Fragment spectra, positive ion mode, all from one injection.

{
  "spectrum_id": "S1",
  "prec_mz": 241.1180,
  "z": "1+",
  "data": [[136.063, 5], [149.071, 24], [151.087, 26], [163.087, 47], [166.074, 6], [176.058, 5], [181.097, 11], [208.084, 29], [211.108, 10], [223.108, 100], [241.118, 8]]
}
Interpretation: Ion C11H17N2O4+, likely [M+H]+ of C11H16N2O4; structure open. Observed at 13.3 min.
Peaks: 241.118 = C11H17N2O4+ precursor | 223.108 = C11H15N2O3+ (H2O lost) | 211.108 = C10H15N2O3+ (CH2O lost) | 208.084 = C10H12N2O3+• | 181.097 = C9H13N2O2+ (C2H4O2 lost) | 163.087 = C9H11N2O+ (C2H6O3 lost) | 151.087 = C8H11N2O+ (C3H6O3 lost) | 149.071 = C8H9N2O+ (C3H8O3 lost)

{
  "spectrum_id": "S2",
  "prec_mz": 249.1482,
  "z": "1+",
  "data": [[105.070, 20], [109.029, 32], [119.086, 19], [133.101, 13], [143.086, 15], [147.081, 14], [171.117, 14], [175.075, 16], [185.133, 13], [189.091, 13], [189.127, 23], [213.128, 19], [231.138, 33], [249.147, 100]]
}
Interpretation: Ion C15H21O3+, likely [M+H]+ of C15H20O3; structure open. Observed at 13.6 min.
Peaks: 249.147 = C15H21O3+ precursor | 231.138 = C15H19O2+ (H2O lost) | 213.128 = C15H17O+ (2 H2O lost) | 189.127 = C13H17O+ (C2H4O2 lost) | 189.091 = C12H13O2+ (C3H8O lost) | 185.133 = C14H17+ (CH2O2 + H2O lost) | 175.075 = C11H11O2+ (C4H10O lost) | 171.117 = C13H15+ (C2H6O3 lost) | 147.081 = C10H11O+ | 143.086 = C11H11+ | 133.101 = C10H13+ | 119.086 = C9H11+ | 109.029 = C6H5O2+ | 105.070 = C8H9+

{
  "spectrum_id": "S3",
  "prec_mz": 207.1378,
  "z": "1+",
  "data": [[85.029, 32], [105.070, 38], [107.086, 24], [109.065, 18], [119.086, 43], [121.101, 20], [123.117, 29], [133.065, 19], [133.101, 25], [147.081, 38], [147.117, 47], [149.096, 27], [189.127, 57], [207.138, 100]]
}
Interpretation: Ion C13H19O2+, likely [M+H]+ of C13H18O2; structure open. Observed at 13.3 min.
Peaks: 207.138 = C13H19O2+ precursor | 189.127 = C13H17O+ (H2O lost) | 149.096 = C10H13O+ (C3H6O lost) | 147.117 = C11H15+ (C2H4O2 lost) | 147.081 = C10H11O+ (C3H8O lost) | 133.101 = C10H13+ (C3H6O2 lost) | 133.065 = C9H9O+ (C4H10O lost) | 123.117 = C9H15+ (C4H4O2 lost) | 121.101 = C9H13+ (C4H6O2 lost) | 119.086 = C9H11+ (C4H8O2 lost) | 109.065 = C7H9O+ (C6H10O lost) | 107.086 = C8H11+ | 105.070 = C8H9+ | 85.029 = C4H5O2+

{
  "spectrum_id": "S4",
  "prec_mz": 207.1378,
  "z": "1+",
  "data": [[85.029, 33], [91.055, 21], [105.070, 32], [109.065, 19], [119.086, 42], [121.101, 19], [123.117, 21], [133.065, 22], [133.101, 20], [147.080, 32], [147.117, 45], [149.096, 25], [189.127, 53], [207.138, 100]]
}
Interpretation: Ion formula C13H19O2+; adduct and structure open. Observed at 13.4 min.
Peaks: 207.138 = C13H19O2+ precursor | 189.127 = C13H17O+ (H2O lost) | 149.096 = C10H13O+ (C3H6O lost) | 147.117 = C11H15+ (C2H4O2 lost) | 147.080 = C10H11O+ (C3H8O lost) | 133.101 = C10H13+ (C3H6O2 lost) | 133.065 = C9H9O+ (C4H10O lost) | 123.117 = C9H15+ (C4H4O2 lost) | 121.101 = C9H13+ (C4H6O2 lost) | 119.086 = C9H11+ (C4H8O2 lost) | 109.065 = C7H9O+ (C6H10O lost) | 105.070 = C8H9+ | 91.055 = C7H7+ | 85.029 = C4H5O2+

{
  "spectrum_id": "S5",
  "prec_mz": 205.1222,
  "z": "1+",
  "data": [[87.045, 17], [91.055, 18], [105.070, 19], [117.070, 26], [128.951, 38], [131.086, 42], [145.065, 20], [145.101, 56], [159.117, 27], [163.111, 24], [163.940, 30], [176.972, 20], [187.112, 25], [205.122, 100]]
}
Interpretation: Ion formula C13H17O2+; adduct and structure open. Observed at 13.4 min.
Peaks: 205.122 = C13H17O2+ precursor | 187.112 = C13H15O+ (H2O lost) | 163.111 = C11H15O+ (C2H2O lost) | 159.117 = C12H15+ (CH2O2 lost) | 145.101 = C11H13+ (C2H4O2 lost) | 145.065 = C10H9O+ (C3H8O lost) | 131.086 = C10H11+ (C3H6O2 lost) | 117.070 = C9H9+ (C4H8O2 lost) | 105.070 = C8H9+ | 91.055 = C7H7+ | 87.045 = C4H7O2+

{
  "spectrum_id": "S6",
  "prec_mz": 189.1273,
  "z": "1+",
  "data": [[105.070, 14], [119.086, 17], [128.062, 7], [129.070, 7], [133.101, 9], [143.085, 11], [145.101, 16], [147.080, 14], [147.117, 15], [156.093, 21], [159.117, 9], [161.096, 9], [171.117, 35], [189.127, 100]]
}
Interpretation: Ion formula C13H17O+; adduct and structure open. Observed at 13.4 min.
Peaks: 189.127 = C13H17O+ precursor | 171.117 = C13H15+ (H2O lost) | 161.096 = C11H13O+ (C2H4 lost) | 159.117 = C12H15+ (CH2O lost) | 156.093 = C12H12+• | 147.117 = C11H15+ (C2H2O lost) | 147.080 = C10H11O+ (C3H6 lost) | 145.101 = C11H13+ (C2H4O lost) | 143.085 = C11H11+ (C2H6O lost) | 133.101 = C10H13+ (C3H4O lost) | 129.070 = C10H9+ (C3H8O lost) | 128.062 = C10H8+• | 119.086 = C9H11+ (C4H6O lost) | 105.070 = C8H9+ (C5H8O lost)

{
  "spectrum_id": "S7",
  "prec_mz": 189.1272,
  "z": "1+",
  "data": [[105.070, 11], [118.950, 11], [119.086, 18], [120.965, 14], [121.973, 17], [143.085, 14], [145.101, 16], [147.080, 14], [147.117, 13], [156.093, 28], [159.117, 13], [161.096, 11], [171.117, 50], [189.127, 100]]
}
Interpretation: Ion formula C13H17O+; adduct and structure open. Observed at 13.2 min.
Peaks: 189.127 = C13H17O+ precursor | 171.117 = C13H15+ (H2O lost) | 161.096 = C11H13O+ (C2H4 lost) | 159.117 = C12H15+ (CH2O lost) | 156.093 = C12H12+• | 147.117 = C11H15+ (C2H2O lost) | 147.080 = C10H11O+ (C3H6 lost) | 145.101 = C11H13+ (C2H4O lost) | 143.085 = C11H11+ (C2H6O lost) | 119.086 = C9H11+ (C4H6O lost) | 105.070 = C8H9+ (C5H8O lost)

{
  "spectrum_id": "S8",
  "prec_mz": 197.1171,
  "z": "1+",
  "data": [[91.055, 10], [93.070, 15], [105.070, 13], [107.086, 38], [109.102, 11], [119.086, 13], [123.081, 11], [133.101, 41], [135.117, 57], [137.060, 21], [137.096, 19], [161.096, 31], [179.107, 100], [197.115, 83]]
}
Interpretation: [M+H]+, C11H16O3, CC1(C)CC(O)CC2(C)OC(=O)C=C12, Loliolide [level 2]. Observed at 13.6 min.
Peaks: 179.107 = C11H15O2+ (H2O lost) | 161.096 = C11H13O+ (2 H2O lost) | 137.096 = C9H13O+ (C2H4O2 lost) | 137.060 = C8H9O2+ (C3H8O lost) | 135.117 = C10H15+ (CH2O3 lost) | 133.101 = C10H13+ (CH2O2 + H2O lost) | 123.081 = C8H11O+ (C3H6O2 lost) | 119.086 = C9H11+ (C2H6O3 lost) | 109.102 = C8H13+ (C3H4O3 lost) | 107.086 = C8H11+ (C3H6O3 lost) | 105.070 = C8H9+ (C3H8O3 lost) | 93.070 = C7H9+ | 91.055 = C7H7+

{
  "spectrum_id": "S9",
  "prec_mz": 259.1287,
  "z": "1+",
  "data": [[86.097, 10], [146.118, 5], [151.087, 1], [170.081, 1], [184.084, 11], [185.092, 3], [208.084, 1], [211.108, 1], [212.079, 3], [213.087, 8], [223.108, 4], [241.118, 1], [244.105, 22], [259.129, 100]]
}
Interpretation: Ion C11H19N2O5+, likely [M+H]+ of C11H18N2O5; structure open. Observed at 12.9 min.
Peaks: 259.129 = C11H19N2O5+ precursor | 244.105 = C10H16N2O5+• | 241.118 = C11H17N2O4+ (H2O lost) | 223.108 = C11H15N2O3+ (2 H2O lost) | 213.087 = C9H13N2O4+ (C2H6O lost) | 212.079 = C9H12N2O4+• | 211.108 = C10H15N2O3+ (CH4O2 lost) | 185.092 = C8H13N2O3+ (C3H6O2 lost) | 184.084 = C8H12N2O3+• | 170.081 = C8H12NO3+ (C3H7NO2 lost) | 151.087 = C8H11N2O+ | 146.118 = C7H16NO2+ | 86.097 = C5H12N+
Structure candidates for C11H18N2O5 [M+H]+, most likely first: aplysiapalythine C, CN=C1CC(O)(CO)CC(NCC(=O)O)=C1OC: 0.29 | COC1=C(NC=C(O)CO)CC(O)(CO)CC1=N (in silico): 0.06 | not listed: 0.65

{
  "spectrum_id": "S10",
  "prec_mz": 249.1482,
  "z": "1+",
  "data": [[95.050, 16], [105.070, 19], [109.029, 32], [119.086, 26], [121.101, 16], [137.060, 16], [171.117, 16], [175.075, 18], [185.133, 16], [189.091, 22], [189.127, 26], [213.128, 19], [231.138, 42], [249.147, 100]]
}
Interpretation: Ion formula C15H21O3+; adduct and structure open. Observed at 13.4 min.
Peaks: 249.147 = C15H21O3+ precursor | 231.138 = C15H19O2+ (H2O lost) | 213.128 = C15H17O+ (2 H2O lost) | 189.127 = C13H17O+ (C2H4O2 lost) | 189.091 = C12H13O2+ (C3H8O lost) | 185.133 = C14H17+ (CH2O2 + H2O lost) | 175.075 = C11H11O2+ (C4H10O lost) | 171.117 = C13H15+ (C2H6O3 lost) | 137.060 = C8H9O2+ | 121.101 = C9H13+ | 119.086 = C9H11+ | 109.029 = C6H5O2+ | 105.070 = C8H9+ | 95.050 = C6H7O+

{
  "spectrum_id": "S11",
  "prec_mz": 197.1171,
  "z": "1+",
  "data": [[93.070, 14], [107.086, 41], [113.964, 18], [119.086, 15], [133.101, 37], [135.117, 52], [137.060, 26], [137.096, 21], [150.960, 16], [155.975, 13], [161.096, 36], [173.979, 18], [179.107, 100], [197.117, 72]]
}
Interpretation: Tentative: Loliolide (C11H16O3, [M+H]+), CC1(C)CC(O)CC2(C)OC(=O)C=C12, or a close isomer. Compound class: Organoheterocyclic compounds / Benzofurans. Observed at 13.2 min.
Peaks: 197.117 = C11H17O3+ precursor | 179.107 = C11H15O2+ (H2O lost) | 161.096 = C11H13O+ (2 H2O lost) | 137.096 = C9H13O+ (C2H4O2 lost) | 137.060 = C8H9O2+ (C3H8O lost) | 135.117 = C10H15+ (CH2O3 lost) | 133.101 = C10H13+ (CH2O2 + H2O lost) | 119.086 = C9H11+ (C2H6O3 lost) | 107.086 = C8H11+ (C3H6O3 lost) | 93.070 = C7H9+

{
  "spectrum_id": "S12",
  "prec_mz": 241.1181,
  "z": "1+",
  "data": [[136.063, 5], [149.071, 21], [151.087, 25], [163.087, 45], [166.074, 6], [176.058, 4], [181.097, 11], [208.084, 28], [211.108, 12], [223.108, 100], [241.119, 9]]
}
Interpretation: Ion C11H17N2O4+, likely [M+H]+ of C11H16N2O4; structure open. Observed at 13.6 min.
Peaks: 241.119 = C11H17N2O4+ precursor | 223.108 = C11H15N2O3+ (H2O lost) | 211.108 = C10H15N2O3+ (CH2O lost) | 208.084 = C10H12N2O3+• | 181.097 = C9H13N2O2+ (C2H4O2 lost) | 163.087 = C9H11N2O+ (C2H6O3 lost) | 151.087 = C8H11N2O+ (C3H6O3 lost) | 149.071 = C8H9N2O+ (C3H8O3 lost)

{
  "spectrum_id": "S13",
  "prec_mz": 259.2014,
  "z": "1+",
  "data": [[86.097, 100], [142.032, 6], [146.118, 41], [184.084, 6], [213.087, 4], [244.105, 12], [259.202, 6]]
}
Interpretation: Ion C13H27N2O3+, likely [M+H]+ of C13H26N2O3; structure open. Likely class: Carboxylic acids and derivatives. Observed at 13.6 min.
Peaks: 259.202 = C13H27N2O3+ precursor | 146.118 = C7H16NO2+ | 86.097 = C5H12N+
Structure candidates for C13H26N2O3 [M+H]+, most likely first: Leu-leu-ome, COC(=O)C(CC(C)C)NC(=O)C(N)CC(C)C: 0.23 | not listed: 0.77

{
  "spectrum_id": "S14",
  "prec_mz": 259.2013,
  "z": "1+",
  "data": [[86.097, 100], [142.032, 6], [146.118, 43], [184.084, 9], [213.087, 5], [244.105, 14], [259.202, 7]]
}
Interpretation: Ion C13H27N2O3+, likely [M+H]+ of C13H26N2O3; structure open. Likely class: Carboxylic acids and derivatives. Observed at 13.5 min.
Peaks: 259.202 = C13H27N2O3+ precursor | 146.118 = C7H16NO2+ | 86.097 = C5H12N+
Structure candidates for C13H26N2O3 [M+H]+, most likely first: Leu-leu-ome, COC(=O)C(CC(C)C)NC(=O)C(N)CC(C)C: 0.23 | not listed: 0.77

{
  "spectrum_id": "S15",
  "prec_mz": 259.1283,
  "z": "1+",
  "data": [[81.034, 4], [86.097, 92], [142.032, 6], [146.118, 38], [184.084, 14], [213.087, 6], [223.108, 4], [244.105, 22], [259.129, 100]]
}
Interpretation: Tentative composition C11H19N2O5+. This ion alone may not settle the call. Observed at 13.3 min.
Peaks: 259.129 = C11H19N2O5+ precursor | 244.105 = C10H16N2O5+• | 223.108 = C11H15N2O3+ (2 H2O lost) | 213.087 = C9H13N2O4+ (C2H6O lost) | 184.084 = C8H12N2O3+• | 146.118 = C7H16NO2+ | 86.097 = C5H12N+ | 81.034 = C5H5O+

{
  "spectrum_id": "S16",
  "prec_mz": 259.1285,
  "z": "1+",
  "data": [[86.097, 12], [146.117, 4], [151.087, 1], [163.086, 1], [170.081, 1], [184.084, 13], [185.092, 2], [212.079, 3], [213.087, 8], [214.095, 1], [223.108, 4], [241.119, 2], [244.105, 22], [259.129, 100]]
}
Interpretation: Ion C11H19N2O5+, likely [M+H]+ of C11H18N2O5; structure open. Observed at 12.7 min.
Peaks: 259.129 = C11H19N2O5+ precursor | 244.105 = C10H16N2O5+• | 241.119 = C11H17N2O4+ (H2O lost) | 223.108 = C11H15N2O3+ (2 H2O lost) | 213.087 = C9H13N2O4+ (C2H6O lost) | 212.079 = C9H12N2O4+• | 185.092 = C8H13N2O3+ (C3H6O2 lost) | 184.084 = C8H12N2O3+• | 170.081 = C8H12NO3+ (C3H7NO2 lost) | 163.086 = C9H11N2O+ (C2H8O4 lost) | 151.087 = C8H11N2O+ | 146.117 = C7H16NO2+ | 86.097 = C5H12N+
Structure candidates for C11H18N2O5 [M+H]+, most likely first: aplysiapalythine C, CN=C1CC(O)(CO)CC(NCC(=O)O)=C1OC: 0.29 | COC1=C(NC=C(O)CO)CC(O)(CO)CC1=N (in silico): 0.06 | not listed: 0.65

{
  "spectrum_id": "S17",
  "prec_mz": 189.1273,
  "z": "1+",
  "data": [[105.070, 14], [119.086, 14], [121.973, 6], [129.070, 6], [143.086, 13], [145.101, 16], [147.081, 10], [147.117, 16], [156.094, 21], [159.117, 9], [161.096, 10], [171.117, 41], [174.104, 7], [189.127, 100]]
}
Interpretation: Ion formula C13H17O+; adduct and structure open. Observed at 13.3 min.
Peaks: 189.127 = C13H17O+ precursor | 174.104 = C12H14O+• | 171.117 = C13H15+ (H2O lost) | 161.096 = C11H13O+ (C2H4 lost) | 159.117 = C12H15+ (CH2O lost) | 156.094 = C12H12+• | 147.117 = C11H15+ (C2H2O lost) | 147.081 = C10H11O+ (C3H6 lost) | 145.101 = C11H13+ (C2H4O lost) | 143.086 = C11H11+ (C2H6O lost) | 129.070 = C10H9+ (C3H8O lost) | 119.086 = C9H11+ (C4H6O lost) | 105.070 = C8H9+ (C5H8O lost)

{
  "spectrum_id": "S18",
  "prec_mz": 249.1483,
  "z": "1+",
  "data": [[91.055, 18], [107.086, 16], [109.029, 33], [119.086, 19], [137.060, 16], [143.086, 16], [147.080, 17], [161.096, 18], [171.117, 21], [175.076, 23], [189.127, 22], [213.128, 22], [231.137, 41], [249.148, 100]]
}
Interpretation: Ion C15H21O3+, likely [M+H]+ of C15H20O3; structure open. Observed at 13.5 min.
Peaks: 249.148 = C15H21O3+ precursor | 231.137 = C15H19O2+ (H2O lost) | 213.128 = C15H17O+ (2 H2O lost) | 189.127 = C13H17O+ (C2H4O2 lost) | 175.076 = C11H11O2+ (C4H10O lost) | 171.117 = C13H15+ (C2H6O3 lost) | 161.096 = C11H13O+ (C4H8O2 lost) | 147.080 = C10H11O+ | 143.086 = C11H11+ | 137.060 = C8H9O2+ | 119.086 = C9H11+ | 109.029 = C6H5O2+ | 107.086 = C8H11+ | 91.055 = C7H7+

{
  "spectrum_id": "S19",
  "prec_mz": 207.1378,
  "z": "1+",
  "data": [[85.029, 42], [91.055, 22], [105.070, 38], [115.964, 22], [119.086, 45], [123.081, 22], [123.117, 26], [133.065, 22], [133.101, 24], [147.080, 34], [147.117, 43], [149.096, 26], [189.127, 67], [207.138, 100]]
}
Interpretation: Formula only (level 4): ion C13H19O2+; adduct uncertain. Observed at 13.2 min.
Peaks: 207.138 = C13H19O2+ precursor | 189.127 = C13H17O+ (H2O lost) | 149.096 = C10H13O+ (C3H6O lost) | 147.117 = C11H15+ (C2H4O2 lost) | 147.080 = C10H11O+ (C3H8O lost) | 133.101 = C10H13+ (C3H6O2 lost) | 133.065 = C9H9O+ (C4H10O lost) | 123.117 = C9H15+ (C4H4O2 lost) | 123.081 = C8H11O+ (C5H8O lost) | 119.086 = C9H11+ (C4H8O2 lost) | 105.070 = C8H9+ | 91.055 = C7H7+ | 85.029 = C4H5O2+

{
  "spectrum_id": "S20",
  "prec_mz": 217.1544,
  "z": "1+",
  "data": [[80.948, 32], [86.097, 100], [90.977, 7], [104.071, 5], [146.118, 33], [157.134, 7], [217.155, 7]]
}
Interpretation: Ion C10H21N2O3+, likely [M+H]+ of C10H20N2O3; structure open. Likely class: Carboxylic acids and derivatives. Observed at 13.5 min.
Peaks: 217.155 = C10H21N2O3+ precursor | 157.134 = C8H17N2O+ (C2H4O2 lost) | 146.118 = C7H16NO2+ (C3H5NO lost) | 104.071 = C4H10NO2+ | 86.097 = C5H12N+

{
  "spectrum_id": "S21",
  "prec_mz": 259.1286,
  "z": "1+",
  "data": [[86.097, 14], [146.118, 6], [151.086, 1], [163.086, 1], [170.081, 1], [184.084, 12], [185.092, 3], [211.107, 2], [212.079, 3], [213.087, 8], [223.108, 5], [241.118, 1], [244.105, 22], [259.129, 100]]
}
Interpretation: Ion C11H19N2O5+, likely [M+H]+ of C11H18N2O5; structure open. Observed at 12.8 min.
Peaks: 259.129 = C11H19N2O5+ precursor | 244.105 = C10H16N2O5+• | 241.118 = C11H17N2O4+ (H2O lost) | 223.108 = C11H15N2O3+ (2 H2O lost) | 213.087 = C9H13N2O4+ (C2H6O lost) | 212.079 = C9H12N2O4+• | 211.107 = C10H15N2O3+ (CH4O2 lost) | 185.092 = C8H13N2O3+ (C3H6O2 lost) | 184.084 = C8H12N2O3+• | 170.081 = C8H12NO3+ (C3H7NO2 lost) | 163.086 = C9H11N2O+ (C2H8O4 lost) | 151.086 = C8H11N2O+ | 146.118 = C7H16NO2+ | 86.097 = C5H12N+
Structure candidates for C11H18N2O5 [M+H]+, most likely first: aplysiapalythine C, CN=C1CC(O)(CO)CC(NCC(=O)O)=C1OC: 0.29 | COC1=C(NC=C(O)CO)CC(O)(CO)CC1=N (in silico): 0.06 | not listed: 0.65

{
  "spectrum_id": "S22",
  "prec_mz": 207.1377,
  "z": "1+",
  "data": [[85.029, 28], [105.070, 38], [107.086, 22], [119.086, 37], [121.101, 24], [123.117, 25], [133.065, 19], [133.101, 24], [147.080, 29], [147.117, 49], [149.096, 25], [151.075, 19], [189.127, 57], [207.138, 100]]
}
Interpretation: Ion formula C13H19O2+; adduct and structure open. Observed at 13.5 min.
Peaks: 207.138 = C13H19O2+ precursor | 189.127 = C13H17O+ (H2O lost) | 151.075 = C9H11O2+ (C4H8 lost) | 149.096 = C10H13O+ (C3H6O lost) | 147.117 = C11H15+ (C2H4O2 lost) | 147.080 = C10H11O+ (C3H8O lost) | 133.101 = C10H13+ (C3H6O2 lost) | 133.065 = C9H9O+ (C4H10O lost) | 123.117 = C9H15+ (C4H4O2 lost) | 121.101 = C9H13+ (C4H6O2 lost) | 119.086 = C9H11+ (C4H8O2 lost) | 107.086 = C8H11+ | 105.070 = C8H9+ | 85.029 = C4H5O2+

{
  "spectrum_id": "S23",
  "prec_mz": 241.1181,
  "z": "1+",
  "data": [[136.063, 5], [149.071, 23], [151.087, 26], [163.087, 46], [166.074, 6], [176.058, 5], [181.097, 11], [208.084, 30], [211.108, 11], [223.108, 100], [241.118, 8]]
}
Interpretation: Ion C11H17N2O4+, likely [M+H]+ of C11H16N2O4; structure open. Observed at 13.2 min.
Peaks: 241.118 = C11H17N2O4+ precursor | 223.108 = C11H15N2O3+ (H2O lost) | 211.108 = C10H15N2O3+ (CH2O lost) | 208.084 = C10H12N2O3+• | 181.097 = C9H13N2O2+ (C2H4O2 lost) | 163.087 = C9H11N2O+ (C2H6O3 lost) | 151.087 = C8H11N2O+ (C3H6O3 lost) | 149.071 = C8H9N2O+ (C3H8O3 lost)

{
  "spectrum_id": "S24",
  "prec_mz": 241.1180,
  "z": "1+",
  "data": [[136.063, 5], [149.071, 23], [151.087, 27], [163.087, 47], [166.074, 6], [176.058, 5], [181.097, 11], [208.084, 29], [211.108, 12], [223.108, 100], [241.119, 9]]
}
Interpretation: Ion C11H17N2O4+, likely [M+H]+ of C11H16N2O4; structure open. Likely class: Benzene and substituted derivatives. Observed at 13.5 min.
Peaks: 241.119 = C11H17N2O4+ precursor | 223.108 = C11H15N2O3+ (H2O lost) | 211.108 = C10H15N2O3+ (CH2O lost) | 208.084 = C10H12N2O3+• | 181.097 = C9H13N2O2+ (C2H4O2 lost) | 163.087 = C9H11N2O+ (C2H6O3 lost) | 151.087 = C8H11N2O+ (C3H6O3 lost) | 149.071 = C8H9N2O+ (C3H8O3 lost)

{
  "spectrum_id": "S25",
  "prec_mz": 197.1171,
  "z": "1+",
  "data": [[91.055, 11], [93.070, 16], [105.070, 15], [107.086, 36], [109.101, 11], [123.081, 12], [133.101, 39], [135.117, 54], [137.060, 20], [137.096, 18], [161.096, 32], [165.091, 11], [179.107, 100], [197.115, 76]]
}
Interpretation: Neutral formula C11H16O3 ([M+H]+); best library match Loliolide, SMILES C1C(O)CC(C)(C)C2=CC(=O)OC12C. Observed at 13.5 min.
Peaks: 179.107 = C11H15O2+ (H2O lost) | 161.096 = C11H13O+ (2 H2O lost) | 137.096 = C9H13O+ (C2H4O2 lost) | 137.060 = C8H9O2+ (C3H8O lost) | 135.117 = C10H15+ (CH2O3 lost) | 133.101 = C10H13+ (CH2O2 + H2O lost) | 123.081 = C8H11O+ (C3H6O2 lost) | 109.101 = C8H13+ (C3H4O3 lost) | 107.086 = C8H11+ (C3H6O3 lost) | 105.070 = C8H9+ (C3H8O3 lost) | 93.070 = C7H9+ | 91.055 = C7H7+

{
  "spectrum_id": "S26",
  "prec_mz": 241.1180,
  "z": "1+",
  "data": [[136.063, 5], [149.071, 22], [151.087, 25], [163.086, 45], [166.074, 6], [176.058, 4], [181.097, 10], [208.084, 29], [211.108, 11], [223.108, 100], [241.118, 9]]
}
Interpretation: Ion C11H17N2O4+, likely [M+H]+ of C11H16N2O4; structure open. Observed at 13.4 min.
Peaks: 241.118 = C11H17N2O4+ precursor | 223.108 = C11H15N2O3+ (H2O lost) | 211.108 = C10H15N2O3+ (CH2O lost) | 208.084 = C10H12N2O3+• | 181.097 = C9H13N2O2+ (C2H4O2 lost) | 163.086 = C9H11N2O+ (C2H6O3 lost) | 151.087 = C8H11N2O+ (C3H6O3 lost) | 149.071 = C8H9N2O+ (C3H8O3 lost)

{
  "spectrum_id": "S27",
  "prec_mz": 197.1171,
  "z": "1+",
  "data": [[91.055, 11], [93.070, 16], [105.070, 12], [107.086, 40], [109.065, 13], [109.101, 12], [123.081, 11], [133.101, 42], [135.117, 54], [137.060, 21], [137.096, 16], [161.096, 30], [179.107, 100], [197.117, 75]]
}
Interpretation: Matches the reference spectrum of Loliolide. Formula C11H16O3, ion [M+H]+, structure CC1(C)CC(O)CC2(C)OC(=O)C=C12. Observed at 13.3 min.
Peaks: 197.117 = C11H17O3+ precursor | 179.107 = C11H15O2+ (H2O lost) | 161.096 = C11H13O+ (2 H2O lost) | 137.096 = C9H13O+ (C2H4O2 lost) | 137.060 = C8H9O2+ (C3H8O lost) | 135.117 = C10H15+ (CH2O3 lost) | 133.101 = C10H13+ (CH2O2 + H2O lost) | 123.081 = C8H11O+ (C3H6O2 lost) | 109.101 = C8H13+ (C3H4O3 lost) | 109.065 = C7H9O+ (C4H8O2 lost) | 107.086 = C8H11+ (C3H6O3 lost) | 105.070 = C8H9+ (C3H8O3 lost) | 93.070 = C7H9+ | 91.055 = C7H7+

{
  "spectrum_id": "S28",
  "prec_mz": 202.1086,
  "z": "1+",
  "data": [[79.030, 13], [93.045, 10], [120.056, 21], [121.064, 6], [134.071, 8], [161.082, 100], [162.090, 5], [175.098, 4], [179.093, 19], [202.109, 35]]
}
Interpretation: Ion formula C10H12N5+; adduct and structure open. Observed at 13.0 min.
Peaks: 202.109 = C10H12N5+ precursor | 175.098 = C9H11N4+ (HCN lost) | 161.082 = C8H9N4+ (C2H3N lost) | 134.071 = C7H8N3+ (C3H4N2 lost) | 120.056 = C6H6N3+ (C4H6N2 lost) | 93.045 = C5H5N2+ | 79.030 = C4H3N2+

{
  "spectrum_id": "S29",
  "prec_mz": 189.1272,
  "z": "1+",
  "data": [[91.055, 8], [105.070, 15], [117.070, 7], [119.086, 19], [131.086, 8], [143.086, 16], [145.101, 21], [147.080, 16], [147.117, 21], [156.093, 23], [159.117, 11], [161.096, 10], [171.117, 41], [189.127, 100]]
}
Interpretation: Ion formula C13H17O+; adduct and structure open. Observed at 13.5 min.
Peaks: 189.127 = C13H17O+ precursor | 171.117 = C13H15+ (H2O lost) | 161.096 = C11H13O+ (C2H4 lost) | 159.117 = C12H15+ (CH2O lost) | 156.093 = C12H12+• | 147.117 = C11H15+ (C2H2O lost) | 147.080 = C10H11O+ (C3H6 lost) | 145.101 = C11H13+ (C2H4O lost) | 143.086 = C11H11+ (C2H6O lost) | 131.086 = C10H11+ (C3H6O lost) | 119.086 = C9H11+ (C4H6O lost) | 117.070 = C9H9+ (C4H8O lost) | 105.070 = C8H9+ (C5H8O lost) | 91.055 = C7H7+ (C6H10O lost)

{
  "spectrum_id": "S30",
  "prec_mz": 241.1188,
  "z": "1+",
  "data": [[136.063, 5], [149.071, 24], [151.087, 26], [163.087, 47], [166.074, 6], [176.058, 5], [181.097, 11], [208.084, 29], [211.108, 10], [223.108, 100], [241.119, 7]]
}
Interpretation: Ion C11H17N2O4+, likely [M+H]+ of C11H16N2O4; structure open. Observed at 13.1 min.
Peaks: 241.119 = C11H17N2O4+ precursor | 223.108 = C11H15N2O3+ (H2O lost) | 211.108 = C10H15N2O3+ (CH2O lost) | 208.084 = C10H12N2O3+• | 181.097 = C9H13N2O2+ (C2H4O2 lost) | 163.087 = C9H11N2O+ (C2H6O3 lost) | 151.087 = C8H11N2O+ (C3H6O3 lost) | 149.071 = C8H9N2O+ (C3H8O3 lost)

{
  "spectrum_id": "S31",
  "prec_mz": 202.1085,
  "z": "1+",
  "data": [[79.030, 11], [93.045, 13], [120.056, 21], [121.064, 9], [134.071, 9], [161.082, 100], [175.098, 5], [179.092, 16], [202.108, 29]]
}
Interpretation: Ion formula C10H12N5+; adduct and structure open. Observed at 12.8 min.
Peaks: 202.108 = C10H12N5+ precursor | 175.098 = C9H11N4+ (HCN lost) | 161.082 = C8H9N4+ (C2H3N lost) | 134.071 = C7H8N3+ (C3H4N2 lost) | 120.056 = C6H6N3+ (C4H6N2 lost) | 93.045 = C5H5N2+ | 79.030 = C4H3N2+

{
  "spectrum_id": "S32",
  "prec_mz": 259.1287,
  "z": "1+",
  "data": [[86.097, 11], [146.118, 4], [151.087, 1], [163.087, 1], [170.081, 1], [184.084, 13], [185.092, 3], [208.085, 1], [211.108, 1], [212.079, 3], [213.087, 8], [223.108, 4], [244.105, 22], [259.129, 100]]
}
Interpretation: Ion C11H19N2O5+, likely [M+H]+ of C11H18N2O5; structure open. Observed at 13.0 min.
Peaks: 259.129 = C11H19N2O5+ precursor | 244.105 = C10H16N2O5+• | 223.108 = C11H15N2O3+ (2 H2O lost) | 213.087 = C9H13N2O4+ (C2H6O lost) | 212.079 = C9H12N2O4+• | 211.108 = C10H15N2O3+ (CH4O2 lost) | 185.092 = C8H13N2O3+ (C3H6O2 lost) | 184.084 = C8H12N2O3+• | 170.081 = C8H12NO3+ (C3H7NO2 lost) | 163.087 = C9H11N2O+ (C2H8O4 lost) | 151.087 = C8H11N2O+ | 146.118 = C7H16NO2+ | 86.097 = C5H12N+
Structure candidates for C11H18N2O5 [M+H]+, most likely first: aplysiapalythine C, CN=C1CC(O)(CO)CC(NCC(=O)O)=C1OC: 0.29 | COC1=C(NC=C(O)CO)CC(O)(CO)CC1=N (in silico): 0.06 | not listed: 0.65

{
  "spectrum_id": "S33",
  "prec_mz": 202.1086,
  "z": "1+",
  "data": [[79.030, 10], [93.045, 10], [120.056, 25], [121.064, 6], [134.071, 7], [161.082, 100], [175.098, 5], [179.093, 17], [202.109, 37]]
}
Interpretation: Ion formula C10H12N5+; adduct and structure open. Observed at 12.7 min.
Peaks: 202.109 = C10H12N5+ precursor | 175.098 = C9H11N4+ (HCN lost) | 161.082 = C8H9N4+ (C2H3N lost) | 134.071 = C7H8N3+ (C3H4N2 lost) | 120.056 = C6H6N3+ (C4H6N2 lost) | 93.045 = C5H5N2+ | 79.030 = C4H3N2+

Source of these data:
Source given for the study: environmental samples
MS platform: Q Exactive
Study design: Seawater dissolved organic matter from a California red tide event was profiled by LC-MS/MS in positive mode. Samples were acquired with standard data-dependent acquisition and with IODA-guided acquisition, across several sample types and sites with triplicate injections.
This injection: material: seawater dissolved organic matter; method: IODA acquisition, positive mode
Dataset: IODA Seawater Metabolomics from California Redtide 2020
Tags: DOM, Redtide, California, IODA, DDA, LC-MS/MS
